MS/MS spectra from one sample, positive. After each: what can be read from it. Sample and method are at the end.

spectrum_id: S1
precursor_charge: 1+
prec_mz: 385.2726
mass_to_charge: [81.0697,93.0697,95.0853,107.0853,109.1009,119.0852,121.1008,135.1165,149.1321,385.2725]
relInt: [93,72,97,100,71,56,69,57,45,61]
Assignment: Ion formula C25H37O3+; adduct and structure open. Likely class: Prenol lipids. Confidence 1.00. Elutes at 334 s.
Peak assignments: 385.2725 precursor; 149.1321 C11H17+; 135.1165 C10H15+; 121.1008 C9H13+; 119.0852 C9H11+; 109.1009 C8H13+; 107.0853 C8H11+; 95.0853 C7H11+; 93.0697 C7H9+; 81.0697 C6H9+

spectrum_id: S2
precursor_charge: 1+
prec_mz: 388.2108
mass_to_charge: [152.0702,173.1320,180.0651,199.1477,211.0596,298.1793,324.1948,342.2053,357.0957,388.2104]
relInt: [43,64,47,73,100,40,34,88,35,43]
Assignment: Ion formula C22H30NO5+; adduct and structure open. Confidence 1.00. Elutes at 314 s.
Peak assignments: 388.2104 precursor; 342.2053 C21H28NO3+ (CH2O2 lost); 324.1948 C21H26NO2+ (CH2O2 + H2O lost); 298.1793 C19H24NO2+ (C3H6O3 lost); 211.0596 C10H11O5+; 199.1477 C15H19+; 180.0651 C9H10NO3+; 173.1320 C13H17+; 152.0702 C8H10NO2+

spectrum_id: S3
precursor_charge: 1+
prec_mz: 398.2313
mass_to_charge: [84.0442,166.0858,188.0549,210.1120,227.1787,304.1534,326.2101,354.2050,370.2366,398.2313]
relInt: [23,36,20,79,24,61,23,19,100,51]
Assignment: C24H32NO4+; most likely C24H31NO4 as [M+H]+. No structure assigned. Confidence 0.96. Elutes at 351 s.
Candidates for C24H31NO4 [M+H]+, with the chance of each: Altercrasin E, CC=CC1C=C2C=CC3CC(C)CCC3C2(C)C(=O)C12C(=O)NC(C(C)O)C2=O, p=0.10; CC=CC=CC1C=CC2CC(C)C=CC2C1(C)C(O)=C1C(=O)NC(C(C)O)C1=O (in silico), p=0.10; none of these, p=0.80
Peak assignments: 398.2313 precursor; 370.2366 C23H32NO3+ (CO lost); 354.2050 C22H28NO3+ (C2H4O lost); 326.2101 C21H28NO2+ (C3H4O2 lost); 304.1534 C17H22NO4+ (C7H10 lost); 227.1787 C17H23+; 210.1120 C11H16NO3+; 166.0858 C9H12NO2+; 84.0442 C4H6NO+

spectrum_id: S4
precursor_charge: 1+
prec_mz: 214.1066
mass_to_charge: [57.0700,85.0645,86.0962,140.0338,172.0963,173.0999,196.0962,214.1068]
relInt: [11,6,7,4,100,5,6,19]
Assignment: Ion formula C10H16NO4+; adduct and structure open. Confidence 1.00. Elutes at 348 s.
Peak assignments: 214.1068 precursor; 196.0962 C10H14NO3+ (H2O lost); 172.0963 C8H14NO3+ (C2H2O lost); 86.0962 C5H12N+; 85.0645 C5H9O+; 57.0700 C4H9+

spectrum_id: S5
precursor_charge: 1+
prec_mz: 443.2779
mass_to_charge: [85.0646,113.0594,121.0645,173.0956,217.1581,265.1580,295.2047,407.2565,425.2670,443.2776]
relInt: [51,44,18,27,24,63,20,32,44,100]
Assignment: Ion formula C27H39O5+; adduct and structure open. Confidence 1.00. Elutes at 331 s.
Peak assignments: 443.2776 precursor; 425.2670 C27H37O4+ (H2O lost); 407.2565 C27H35O3+ (2 H2O lost); 295.2047 C21H27O+; 265.1580 C19H21O+; 217.1581 C15H21O+; 173.0956 C12H13O+; 121.0645 C8H9O+; 113.0594 C6H9O2+; 85.0646 C5H9O+

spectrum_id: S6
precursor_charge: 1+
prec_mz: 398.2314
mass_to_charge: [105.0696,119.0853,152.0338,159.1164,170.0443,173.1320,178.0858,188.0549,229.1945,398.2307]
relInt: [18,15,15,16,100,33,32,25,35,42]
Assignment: Ion formula C24H32NO4+; adduct and structure open. Confidence 1.00. Elutes at 321 s.
Peak assignments: 398.2307 precursor; 229.1945 C17H25+; 178.0858 C10H12NO2+; 173.1320 C13H17+; 170.0443 C7H8NO4+; 159.1164 C12H15+; 152.0338 C7H6NO3+; 119.0853 C9H11+; 105.0696 C8H9+

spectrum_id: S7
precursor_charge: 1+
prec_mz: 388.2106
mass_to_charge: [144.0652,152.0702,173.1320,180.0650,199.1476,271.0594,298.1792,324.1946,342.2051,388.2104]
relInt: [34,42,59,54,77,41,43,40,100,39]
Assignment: Ion formula C22H30NO5+; adduct and structure open. Confidence 1.00. Elutes at 346 s.
Peak assignments: 388.2104 precursor; 342.2051 C21H28NO3+ (CH2O2 lost); 324.1946 C21H26NO2+ (CH2O2 + H2O lost); 298.1792 C19H24NO2+ (C3H6O3 lost); 199.1476 C15H19+; 180.0650 C9H10NO3+; 173.1320 C13H17+; 152.0702 C8H10NO2+; 144.0652 C6H10NO3+

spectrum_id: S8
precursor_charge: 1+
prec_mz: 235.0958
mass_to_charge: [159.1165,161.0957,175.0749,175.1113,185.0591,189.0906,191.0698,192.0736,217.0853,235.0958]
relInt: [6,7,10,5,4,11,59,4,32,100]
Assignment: Ion formula C13H15O4+; adduct and structure open. Confidence 1.00. Elutes at 354 s.
Peak assignments: 235.0958 precursor; 217.0853 C13H13O3+ (H2O lost); 191.0698 C11H11O3+ (C2H4O lost); 189.0906 C12H13O2+ (CH2O2 lost); 185.0591 C12H9O2+ (CH6O2 lost); 175.0749 C11H11O2+ (C2H4O2 lost); 161.0957 C11H13O+ (C2H2O3 lost)

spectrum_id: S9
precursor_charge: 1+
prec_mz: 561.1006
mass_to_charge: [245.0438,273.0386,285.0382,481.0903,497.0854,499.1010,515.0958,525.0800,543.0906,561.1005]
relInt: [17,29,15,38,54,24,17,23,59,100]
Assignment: Ion formula C29H21O12+; adduct and structure open. Confidence 0.99. Elutes at 347 s.
Peak assignments: 561.1005 precursor; 543.0906 C29H19O11+ (H2O lost); 525.0800 C29H17O10+ (2 H2O lost); 515.0958 C28H19O10+ (CH2O2 lost); 499.1010 C28H19O9+ (CH2O3 lost); 497.0854 C28H17O9+ (CH2O2 + H2O lost); 481.0903 C28H17O8+ (CH4O4 lost); 285.0382 C15H9O6+; 273.0386 C14H9O6+; 245.0438 C13H9O5+

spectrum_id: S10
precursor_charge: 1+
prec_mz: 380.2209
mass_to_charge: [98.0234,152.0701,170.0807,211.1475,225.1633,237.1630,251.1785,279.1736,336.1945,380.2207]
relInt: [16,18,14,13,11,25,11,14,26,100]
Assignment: Ion formula C24H30NO3+; adduct and structure open. Confidence 0.97. Elutes at 336 s.
Peak assignments: 380.2207 precursor; 336.1945 C22H26NO2+ (C2H4O lost); 279.1736 C20H23O+; 251.1785 C19H23+; 237.1630 C18H21+; 225.1633 C17H21+; 211.1475 C16H19+; 170.0807 C8H12NO3+; 152.0701 C8H10NO2+; 98.0234 C4H4NO2+

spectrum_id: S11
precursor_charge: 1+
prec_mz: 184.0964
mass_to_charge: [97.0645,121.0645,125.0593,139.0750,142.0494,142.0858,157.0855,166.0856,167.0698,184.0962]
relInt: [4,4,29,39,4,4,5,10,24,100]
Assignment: C9H14NO3+; most likely C9H13NO3 as [M+H]+. No structure assigned. Confidence 0.93. Elutes at 337 s.
Candidates for C9H13NO3 [M+H]+, with the chance of each: 3-Aipta, CC(=O)C1=C(O)C(C(C)C)NC1=O, p=0.15; none of these, p=0.85
Peak assignments: 184.0962 precursor; 167.0698 C9H11O3+ (NH3 lost); 166.0856 C9H12NO2+ (H2O lost); 157.0855 C8H13O3+ (HCN lost); 142.0858 C7H12NO2+ (C2H2O lost); 142.0494 C6H8NO3+ (C3H6 lost); 139.0750 C8H11O2+ (CH3NO lost); 125.0593 C7H9O2+ (C2H5NO lost); 121.0645 C8H9O+ (CH5NO2 lost); 97.0645 C6H9O+ (C3H5NO2 lost)

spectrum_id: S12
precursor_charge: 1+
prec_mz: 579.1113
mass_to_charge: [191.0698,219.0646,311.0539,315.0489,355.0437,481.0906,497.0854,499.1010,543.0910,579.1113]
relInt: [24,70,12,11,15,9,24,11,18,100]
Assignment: Ion formula C29H23O13+; adduct and structure open. Confidence 0.93. Elutes at 309 s.
Peak assignments: 579.1113 precursor; 543.0910 C29H19O11+ (2 H2O lost); 499.1010 C28H19O9+ (CH4O4 lost); 497.0854 C28H17O9+ (CH6O4 lost); 481.0906 C28H17O8+ (CH6O5 lost); 355.0437 C18H11O8+; 315.0489 C16H11O7+; 311.0539 C17H11O6+; 219.0646 C12H11O4+; 191.0698 C11H11O3+

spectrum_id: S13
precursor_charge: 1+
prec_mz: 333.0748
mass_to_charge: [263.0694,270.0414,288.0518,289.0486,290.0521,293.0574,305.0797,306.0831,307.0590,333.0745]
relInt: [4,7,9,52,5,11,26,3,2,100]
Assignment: Ion formula C20H13O5+; adduct and structure open. Confidence 0.99. Elutes at 316 s.
Candidates for C20H12O5 [M+H]+, with the chance of each: O=C1CCC(O)=c2c1c(O)cc1c3ccc(O)c4c3-c(ccc4=O)c21, p=0.22; 1,4,9-trihydroxy-1,2-dihydroperylene-3,10-dione, O=c1ccc2c3c(c4ccc(O)c5c(=O)ccc2c45)C(O)CC(O)=c13, p=0.20; Halenaquinone, CC12CCC(=O)c3coc(c31)C(=O)c1cc3c(cc12)C(=O)C=CC3=O, p=0.07; none of these, p=0.51
Peak assignments: 333.0745 precursor; 307.0590 C18H11O5+ (C2H2 lost); 305.0797 C19H13O4+ (CO lost); 263.0694 C17H11O3+ (C3H2O2 lost)

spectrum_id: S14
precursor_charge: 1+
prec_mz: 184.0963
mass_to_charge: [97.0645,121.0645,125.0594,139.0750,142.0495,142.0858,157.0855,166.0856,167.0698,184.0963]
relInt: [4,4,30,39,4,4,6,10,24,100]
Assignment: C9H14NO3+; most likely C9H13NO3 as [M+H]+. No structure assigned. Confidence 0.93. Elutes at 348 s.
Candidates for C9H13NO3 [M+H]+, with the chance of each: 3-Aipta, CC(=O)C1=C(O)C(C(C)C)NC1=O, p=0.15; none of these, p=0.85
Peak assignments: 184.0963 precursor; 167.0698 C9H11O3+ (NH3 lost); 166.0856 C9H12NO2+ (H2O lost); 157.0855 C8H13O3+ (HCN lost); 142.0858 C7H12NO2+ (C2H2O lost); 142.0495 C6H8NO3+ (C3H6 lost); 139.0750 C8H11O2+ (CH3NO lost); 125.0594 C7H9O2+ (C2H5NO lost); 121.0645 C8H9O+ (CH5NO2 lost); 97.0645 C6H9O+ (C3H5NO2 lost)

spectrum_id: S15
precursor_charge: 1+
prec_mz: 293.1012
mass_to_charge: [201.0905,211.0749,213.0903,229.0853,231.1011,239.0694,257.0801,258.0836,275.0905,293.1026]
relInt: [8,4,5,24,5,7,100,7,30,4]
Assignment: Altenuene, C15H16O6, [M+H]+, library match (level 2). SMILES COc1cc(O)c2c(c1)C1=CC(O)C(O)CC1(C)OC2=O. Elutes at 316 s.
Peak assignments: 293.1026 precursor; 275.0905 C15H15O5+ (H2O lost); 257.0801 C15H13O4+ (2 H2O lost); 239.0694 C15H11O3+ (3 H2O lost); 231.1011 C14H15O3+ (CH2O3 lost); 229.0853 C14H13O3+ (CH2O2 + H2O lost); 213.0903 C14H13O2+ (CH4O4 lost); 211.0749 C14H11O2+ (CH6O4 lost); 201.0905 C13H13O2+ (C2H4O4 lost)

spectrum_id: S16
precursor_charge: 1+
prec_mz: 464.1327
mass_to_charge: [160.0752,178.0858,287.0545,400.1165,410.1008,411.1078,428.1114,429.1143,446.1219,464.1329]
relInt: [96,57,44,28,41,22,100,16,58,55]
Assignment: Tentative composition C25H22NO8+. Confidence 0.63. Elutes at 320 s.
Peak assignments: 464.1329 precursor; 446.1219 C25H20NO7+ (H2O lost); 428.1114 C25H18NO6+ (2 H2O lost); 411.1078 C22H19O8+ (C3H3N lost); 410.1008 C25H16NO5+ (3 H2O lost); 400.1165 C24H18NO5+ (CH2O2 + H2O lost); 287.0545 C15H11O6+; 178.0858 C10H12NO2+; 160.0752 C10H10NO+

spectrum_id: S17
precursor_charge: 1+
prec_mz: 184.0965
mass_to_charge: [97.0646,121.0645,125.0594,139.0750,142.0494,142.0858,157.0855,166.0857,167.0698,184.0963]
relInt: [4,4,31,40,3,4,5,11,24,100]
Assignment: C9H14NO3+; most likely C9H13NO3 as [M+H]+. No structure assigned. Confidence 0.93. Elutes at 305 s.
Candidates for C9H13NO3 [M+H]+, with the chance of each: 3-Aipta, CC(=O)C1=C(O)C(C(C)C)NC1=O, p=0.15; none of these, p=0.85
Peak assignments: 184.0963 precursor; 167.0698 C9H11O3+ (NH3 lost); 166.0857 C9H12NO2+ (H2O lost); 157.0855 C8H13O3+ (HCN lost); 142.0858 C7H12NO2+ (C2H2O lost); 142.0494 C6H8NO3+ (C3H6 lost); 139.0750 C8H11O2+ (CH3NO lost); 125.0594 C7H9O2+ (C2H5NO lost); 121.0645 C8H9O+ (CH5NO2 lost); 97.0646 C6H9O+ (C3H5NO2 lost)

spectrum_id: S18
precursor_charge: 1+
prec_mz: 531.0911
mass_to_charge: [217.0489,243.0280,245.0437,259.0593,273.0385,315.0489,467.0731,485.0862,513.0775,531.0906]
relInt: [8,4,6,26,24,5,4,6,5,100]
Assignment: C28H19O11+; most likely C28H18O11 as [M+H]+. No structure assigned. Confidence 0.96. Elutes at 315 s.
Candidates for C28H18O11 [M+H]+, with the chance of each: dialtenuisol, COc1cc(O)c2c(=O)oc3c(-c4c(O)cc5c(c4O)c(=O)oc4cc(O)cc(C)c45)c(O)c(O)cc3c2c1, p=0.15; none of these, p=0.85
Peak assignments: 531.0906 precursor; 485.0862 C27H17O9+ (CH2O2 lost); 315.0489 C16H11O7+; 273.0385 C14H9O6+; 259.0593 C14H11O5+; 245.0437 C13H9O5+; 243.0280 C13H7O5+; 217.0489 C12H9O4+

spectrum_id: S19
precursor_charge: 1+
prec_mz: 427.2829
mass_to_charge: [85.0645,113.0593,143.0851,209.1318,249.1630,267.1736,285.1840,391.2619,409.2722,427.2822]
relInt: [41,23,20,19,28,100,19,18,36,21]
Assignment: Ion formula C27H39O4+; adduct and structure open. Confidence 0.99. Elutes at 341 s.
Peak assignments: 427.2822 precursor; 409.2722 C27H37O3+ (H2O lost); 391.2619 C27H35O2+ (2 H2O lost); 285.1840 C19H25O2+; 267.1736 C19H23O+; 249.1630 C19H21+; 209.1318 C16H17+; 143.0851 C11H11+; 113.0593 C6H9O2+; 85.0645 C5H9O+

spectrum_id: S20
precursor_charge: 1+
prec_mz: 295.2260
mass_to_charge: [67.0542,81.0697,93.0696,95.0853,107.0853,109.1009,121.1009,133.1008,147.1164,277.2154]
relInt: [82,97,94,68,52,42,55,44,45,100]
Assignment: Ion formula C18H31O3+; adduct and structure open. Confidence 1.00. Elutes at 324 s.
Peak assignments: 277.2154 C18H29O2+ (H2O lost); 147.1164 C11H15+; 133.1008 C10H13+; 121.1009 C9H13+; 109.1009 C8H13+; 107.0853 C8H11+; 95.0853 C7H11+; 93.0696 C7H9+; 81.0697 C6H9+; 67.0542 C5H7+

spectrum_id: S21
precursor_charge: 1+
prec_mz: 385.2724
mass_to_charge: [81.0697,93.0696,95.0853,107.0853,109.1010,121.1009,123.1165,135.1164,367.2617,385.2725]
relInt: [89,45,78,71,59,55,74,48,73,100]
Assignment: Ion formula C25H37O3+; adduct and structure open. Likely class: Prenol lipids. Confidence 1.00. Elutes at 348 s.
Peak assignments: 385.2725 precursor; 367.2617 C25H35O2+ (H2O lost); 135.1164 C10H15+; 123.1165 C9H15+; 121.1009 C9H13+; 109.1010 C8H13+; 107.0853 C8H11+; 95.0853 C7H11+; 93.0696 C7H9+; 81.0697 C6H9+

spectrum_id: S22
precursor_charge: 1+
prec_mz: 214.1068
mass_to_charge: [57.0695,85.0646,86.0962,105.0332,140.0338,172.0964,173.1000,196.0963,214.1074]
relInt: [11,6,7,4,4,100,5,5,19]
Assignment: Ion formula C10H16NO4+; adduct and structure open. Confidence 1.00. Elutes at 336 s.
Peak assignments: 214.1074 precursor; 196.0963 C10H14NO3+ (H2O lost); 172.0964 C8H14NO3+ (C2H2O lost); 86.0962 C5H12N+; 85.0646 C5H9O+; 57.0695 C4H9+

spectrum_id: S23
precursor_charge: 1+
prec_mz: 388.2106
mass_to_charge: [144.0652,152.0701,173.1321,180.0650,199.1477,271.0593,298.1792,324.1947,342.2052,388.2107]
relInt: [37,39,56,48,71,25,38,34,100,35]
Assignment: Ion formula C22H30NO5+; adduct and structure open. Confidence 1.00. Elutes at 335 s.
Peak assignments: 388.2107 precursor; 342.2052 C21H28NO3+ (CH2O2 lost); 324.1947 C21H26NO2+ (CH2O2 + H2O lost); 298.1792 C19H24NO2+ (C3H6O3 lost); 199.1477 C15H19+; 180.0650 C9H10NO3+; 173.1321 C13H17+; 152.0701 C8H10NO2+; 144.0652 C6H10NO3+

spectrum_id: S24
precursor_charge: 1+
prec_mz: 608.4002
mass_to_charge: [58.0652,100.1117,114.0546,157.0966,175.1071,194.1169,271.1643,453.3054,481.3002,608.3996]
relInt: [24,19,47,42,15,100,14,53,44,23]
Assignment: Ion formula C31H54N5O7+; adduct and structure open. Likely class: Peptidomimetics. Confidence 1.00. Elutes at 344 s.
Peak assignments: 608.3996 precursor; 481.3002 C24H41N4O6+; 453.3054 C23H41N4O5+; 271.1643 C13H23N2O4+; 194.1169 C11H16NO2+; 175.1071 C7H15N2O3+; 157.0966 C7H13N2O2+; 114.0546 C5H8NO2+; 100.1117 C6H14N+; 58.0652 C3H8N+

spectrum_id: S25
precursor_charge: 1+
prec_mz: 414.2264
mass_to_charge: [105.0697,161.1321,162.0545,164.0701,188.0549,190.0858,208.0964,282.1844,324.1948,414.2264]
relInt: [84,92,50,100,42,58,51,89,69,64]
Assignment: Ion formula C24H32NO5+; adduct and structure open. Confidence 0.99. Elutes at 312 s.
Peak assignments: 414.2264 precursor; 324.1948 C21H26NO2+ (C3H6O3 lost); 282.1844 C19H24NO+; 208.0964 C11H14NO3+; 190.0858 C11H12NO2+; 188.0549 C7H10NO5+; 164.0701 C9H10NO2+; 162.0545 C9H8NO2+; 161.1321 C12H17+; 105.0697 C8H9+

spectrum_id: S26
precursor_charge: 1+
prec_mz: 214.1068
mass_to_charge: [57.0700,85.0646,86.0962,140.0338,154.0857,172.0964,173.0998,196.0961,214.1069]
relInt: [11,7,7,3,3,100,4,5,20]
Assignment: Ion formula C10H16NO4+; adduct and structure open. Confidence 1.00. Elutes at 313 s.
Peak assignments: 214.1069 precursor; 196.0961 C10H14NO3+ (H2O lost); 172.0964 C8H14NO3+ (C2H2O lost); 86.0962 C5H12N+; 85.0646 C5H9O+; 57.0700 C4H9+

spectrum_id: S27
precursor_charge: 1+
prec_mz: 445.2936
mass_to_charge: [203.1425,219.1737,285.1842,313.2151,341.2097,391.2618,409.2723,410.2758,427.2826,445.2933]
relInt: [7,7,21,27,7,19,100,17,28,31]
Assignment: Ion formula C27H41O5+; adduct and structure open. Confidence 1.00. Elutes at 352 s.
Peak assignments: 445.2933 precursor; 427.2826 C27H39O4+ (H2O lost); 409.2723 C27H37O3+ (2 H2O lost); 391.2618 C27H35O2+ (3 H2O lost); 341.2097 C22H29O3+; 313.2151 C21H29O2+; 285.1842 C19H25O2+; 219.1737 C15H23O+; 203.1425 C14H19O+

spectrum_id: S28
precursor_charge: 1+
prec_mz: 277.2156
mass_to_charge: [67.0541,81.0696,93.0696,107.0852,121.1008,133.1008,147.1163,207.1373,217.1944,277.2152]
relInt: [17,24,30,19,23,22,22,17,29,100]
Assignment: Level 4: C18H29O2+. Elutes at 323 s.
Peak assignments: 277.2152 precursor; 217.1944 C16H25+ (C2H4O2 lost); 207.1373 C13H19O2+ (C5H10 lost); 147.1163 C11H15+; 133.1008 C10H13+; 121.1008 C9H13+; 107.0852 C8H11+; 93.0696 C7H9+; 81.0696 C6H9+; 67.0541 C5H7+

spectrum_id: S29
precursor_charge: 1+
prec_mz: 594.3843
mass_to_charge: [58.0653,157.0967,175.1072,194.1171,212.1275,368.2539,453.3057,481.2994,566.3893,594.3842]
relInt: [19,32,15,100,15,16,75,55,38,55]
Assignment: C30H52N5O7+; most likely C30H51N5O7 as [M+H]+. No structure assigned. Likely class: Peptidomimetics. Confidence 1.00. Elutes at 327 s.
Candidates for C30H51N5O7 [M+H]+, with the chance of each: Destruxin B, CCC(C)C1N=C(O)C2CCCN2C(=O)C(CC(C)C)OC(=O)CCN=C(O)C(C)N(C)C(=O)C(C(C)C)N(C)C1=O, p=0.11; Bursaphelocide-B, CCC(C)C1N=C(O)C2CCCN2C(=O)C(C(C)CC)OC(=O)CCN=C(O)C(C)N(C)C(=O)C(C(C)C)N(C)C1=O, p=0.04; none of these, p=0.85
Peak assignments: 594.3842 precursor; 566.3893 C29H52N5O6+ (CO lost); 481.2994 C24H41N4O6+; 453.3057 C23H41N4O5+; 368.2539 C19H34N3O4+; 212.1275 C11H18NO3+; 194.1171 C11H16NO2+; 175.1072 C7H15N2O3+; 157.0967 C7H13N2O2+; 58.0653 C3H8N+

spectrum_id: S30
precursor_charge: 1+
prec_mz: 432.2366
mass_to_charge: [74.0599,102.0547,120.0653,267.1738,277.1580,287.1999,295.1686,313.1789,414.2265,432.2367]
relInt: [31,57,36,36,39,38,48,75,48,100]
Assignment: Ion formula C24H34NO6+; adduct and structure open. Confidence 0.99. Elutes at 307 s.
Peak assignments: 432.2367 precursor; 414.2265 C24H32NO5+ (H2O lost); 313.1789 C20H25O3+; 295.1686 C20H23O2+; 287.1999 C19H27O2+; 267.1738 C19H23O+; 120.0653 C4H10NO3+; 102.0547 C4H8NO2+; 74.0599 C3H8NO+

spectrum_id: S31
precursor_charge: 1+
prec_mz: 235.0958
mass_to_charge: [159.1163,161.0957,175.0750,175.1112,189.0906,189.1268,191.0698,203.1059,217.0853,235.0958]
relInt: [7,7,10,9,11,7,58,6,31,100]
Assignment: Ion formula C13H15O4+; adduct and structure open. Confidence 1.00. Elutes at 337 s.
Peak assignments: 235.0958 precursor; 217.0853 C13H13O3+ (H2O lost); 191.0698 C11H11O3+ (C2H4O lost); 189.0906 C12H13O2+ (CH2O2 lost); 175.0750 C11H11O2+ (C2H4O2 lost); 161.0957 C11H13O+ (C2H2O3 lost)

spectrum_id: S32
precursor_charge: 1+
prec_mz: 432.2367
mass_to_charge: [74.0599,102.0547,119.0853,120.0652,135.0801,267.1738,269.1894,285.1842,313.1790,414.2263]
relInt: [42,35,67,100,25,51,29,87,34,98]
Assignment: Ion formula C24H34NO6+; adduct and structure open. Confidence 1.00. Elutes at 333 s.
Peak assignments: 414.2263 C24H32NO5+ (H2O lost); 313.1790 C20H25O3+; 285.1842 C19H25O2+; 269.1894 C19H25O+; 267.1738 C19H23O+; 135.0801 C9H11O+; 120.0652 C4H10NO3+; 119.0853 C9H11+; 102.0547 C4H8NO2+; 74.0599 C3H8NO+

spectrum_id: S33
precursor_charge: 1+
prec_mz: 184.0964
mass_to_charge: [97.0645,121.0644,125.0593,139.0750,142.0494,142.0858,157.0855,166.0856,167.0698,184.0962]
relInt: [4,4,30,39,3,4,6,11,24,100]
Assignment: C9H14NO3+; most likely C9H13NO3 as [M+H]+. No structure assigned. Confidence 0.93. Elutes at 326 s.
Candidates for C9H13NO3 [M+H]+, with the chance of each: 3-Aipta, CC(=O)C1=C(O)C(C(C)C)NC1=O, p=0.15; none of these, p=0.85
Peak assignments: 184.0962 precursor; 167.0698 C9H11O3+ (NH3 lost); 166.0856 C9H12NO2+ (H2O lost); 157.0855 C8H13O3+ (HCN lost); 142.0858 C7H12NO2+ (C2H2O lost); 142.0494 C6H8NO3+ (C3H6 lost); 139.0750 C8H11O2+ (CH3NO lost); 125.0593 C7H9O2+ (C2H5NO lost); 121.0644 C8H9O+ (CH5NO2 lost); 97.0645 C6H9O+ (C3H5NO2 lost)

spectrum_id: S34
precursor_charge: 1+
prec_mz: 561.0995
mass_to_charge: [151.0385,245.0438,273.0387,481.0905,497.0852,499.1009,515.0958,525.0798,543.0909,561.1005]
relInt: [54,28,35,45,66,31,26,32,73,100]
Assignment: C29H21O12+; most likely C29H20O12 as [M+H]+. No structure assigned. Confidence 0.96. Elutes at 336 s.
Candidates for C29H20O12 [M+H]+, with the chance of each: Alternarlactone B, COc1cc(O)c2c(c1)C1=CC(=O)C3(O)Oc4c(O)cc5oc(=O)c6c(O)cc(OC)cc6c5c4C3C1(C)OC2=O, p=0.13; Verrulactone E, COc1cc(O)c2c(c1)C1=CC(=O)C3(O)c4c(OC)cc(O)c5c(=O)oc6cc(O)c(O)c(c6c45)C3C1(C)OC2=O, p=0.10; none of these, p=0.77
Peak assignments: 561.1005 precursor; 543.0909 C29H19O11+ (H2O lost); 525.0798 C29H17O10+ (2 H2O lost); 515.0958 C28H19O10+ (CH2O2 lost); 499.1009 C28H19O9+ (CH2O3 lost); 497.0852 C28H17O9+ (CH2O2 + H2O lost); 481.0905 C28H17O8+ (CH4O4 lost); 273.0387 C14H9O6+; 245.0438 C13H9O5+; 151.0385 C8H7O3+

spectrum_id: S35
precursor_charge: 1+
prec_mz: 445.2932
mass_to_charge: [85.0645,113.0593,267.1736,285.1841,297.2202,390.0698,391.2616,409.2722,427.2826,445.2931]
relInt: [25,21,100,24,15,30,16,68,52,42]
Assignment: Ion formula C27H41O5+; adduct and structure open. Confidence 1.00. Elutes at 341 s.
Peak assignments: 445.2931 precursor; 427.2826 C27H39O4+ (H2O lost); 409.2722 C27H37O3+ (2 H2O lost); 391.2616 C27H35O2+ (3 H2O lost); 297.2202 C21H29O+; 285.1841 C19H25O2+; 267.1736 C19H23O+; 113.0593 C6H9O2+; 85.0645 C5H9O+

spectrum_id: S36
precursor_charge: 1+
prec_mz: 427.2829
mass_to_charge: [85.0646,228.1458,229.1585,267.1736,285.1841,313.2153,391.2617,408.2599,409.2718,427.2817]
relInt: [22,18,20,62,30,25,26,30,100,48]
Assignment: Ion formula C27H39O4+; adduct and structure open. Confidence 1.00. Elutes at 354 s.
Peak assignments: 427.2817 precursor; 409.2718 C27H37O3+ (H2O lost); 391.2617 C27H35O2+ (2 H2O lost); 313.2153 C21H29O2+; 285.1841 C19H25O2+; 267.1736 C19H23O+; 229.1585 C16H21O+; 85.0646 C5H9O+

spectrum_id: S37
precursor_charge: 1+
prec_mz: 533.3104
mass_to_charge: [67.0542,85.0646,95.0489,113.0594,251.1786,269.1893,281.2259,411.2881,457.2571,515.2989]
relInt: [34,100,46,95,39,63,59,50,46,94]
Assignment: C30H45O8+; most likely C30H44O8 as [M+H]+. No structure assigned. Confidence 0.91. Elutes at 304 s.
Peak assignments: 515.2989 C30H43O7+ (H2O lost); 457.2571 C27H37O6+ (C3H8O2 lost); 411.2881 C27H39O3+; 281.2259 C21H29+; 269.1893 C19H25O+; 251.1786 C19H23+; 113.0594 C6H9O2+; 95.0489 C6H7O+; 85.0646 C5H9O+; 67.0542 C5H7+

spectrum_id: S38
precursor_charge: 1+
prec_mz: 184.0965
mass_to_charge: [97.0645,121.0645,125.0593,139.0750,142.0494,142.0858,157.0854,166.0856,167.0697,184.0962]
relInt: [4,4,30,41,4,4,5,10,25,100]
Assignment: C9H14NO3+; most likely C9H13NO3 as [M+H]+. No structure assigned. Confidence 0.93. Elutes at 316 s.
Candidates for C9H13NO3 [M+H]+, with the chance of each: 3-Aipta, CC(=O)C1=C(O)C(C(C)C)NC1=O, p=0.15; none of these, p=0.85
Peak assignments: 184.0962 precursor; 167.0697 C9H11O3+ (NH3 lost); 166.0856 C9H12NO2+ (H2O lost); 157.0854 C8H13O3+ (HCN lost); 142.0858 C7H12NO2+ (C2H2O lost); 142.0494 C6H8NO3+ (C3H6 lost); 139.0750 C8H11O2+ (CH3NO lost); 125.0593 C7H9O2+ (C2H5NO lost); 121.0645 C8H9O+ (CH5NO2 lost); 97.0645 C6H9O+ (C3H5NO2 lost)

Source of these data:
Source: Alternaria
MS platform: Q Exactive
Sample: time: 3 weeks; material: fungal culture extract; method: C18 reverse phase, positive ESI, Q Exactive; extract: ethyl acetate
Study: Chemical and Genetic Fungal Diversity
